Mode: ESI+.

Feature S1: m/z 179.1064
93.0699 (rel. int. 3.4) C7H9+ (C4H6O2 lost)
107.0854 (rel. int. 9.4) C8H11+ (C3H4O2 lost)
119.0854 (rel. int. 3.4) C9H11+ (C2H4O2 lost)
121.0647 (rel. int. 2.5) C8H9O+ (C3H6O lost)
133.1011 (rel. int. 16.2) C10H13+ (CH2O2 lost)
137.0597 (rel. int. 2.6) C8H9O2+ (C3H6 lost)
137.0960 (rel. int. 2.8) C9H13O+ (C2H2O lost)
151.1116 (rel. int. 2.6) C10H15O+ (CO lost)
161.0960 (rel. int. 13.4) C11H13O+ (H2O lost)
179.1065 (rel. int. 100.0) precursor
Assignment: The ion is C11H15O2+. RT 13.5 min.

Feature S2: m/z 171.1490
55.0544 (rel. int. 13.3) C4H7+ (C5H12N2O lost)
72.0443 (rel. int. 15.5) C3H6NO+ (C6H13N lost)
83.0855 (rel. int. 56.7) C6H11+ (C3H8N2O lost)
89.0709 (rel. int. 43.1) C3H9N2O+ (C6H10 lost)
107.0854 (rel. int. 8.9) C8H11+ (CH8N2O lost)
125.0959 (rel. int. 19.2) C8H13O+ (CH6N2 lost)
143.0854 (rel. int. 7.9)
153.0908 (rel. int. 11.8)
157.0176 (rel. int. 10.2)
171.1489 (rel. int. 100.0) precursor
Assignment: Likely formula C9H18N2O ([M+H]+, ion C9H19N2O+). RT 13.5 min.

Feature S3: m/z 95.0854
53.0388 (rel. int. 3.5) C4H5+ (C3H6 lost)
55.0544 (rel. int. 15.2) C4H7+ (C3H4 lost)
65.0386 (rel. int. 5.8) C5H5+ (C2H6 lost)
67.0543 (rel. int. 68.8) C5H7+ (C2H4 lost)
93.0699 (rel. int. 10.4)
95.0855 (rel. int. 100.0) precursor
Assignment: The ion is C7H11+. RT 13.4 min.

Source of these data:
MS platform: Q Exactive HF
Study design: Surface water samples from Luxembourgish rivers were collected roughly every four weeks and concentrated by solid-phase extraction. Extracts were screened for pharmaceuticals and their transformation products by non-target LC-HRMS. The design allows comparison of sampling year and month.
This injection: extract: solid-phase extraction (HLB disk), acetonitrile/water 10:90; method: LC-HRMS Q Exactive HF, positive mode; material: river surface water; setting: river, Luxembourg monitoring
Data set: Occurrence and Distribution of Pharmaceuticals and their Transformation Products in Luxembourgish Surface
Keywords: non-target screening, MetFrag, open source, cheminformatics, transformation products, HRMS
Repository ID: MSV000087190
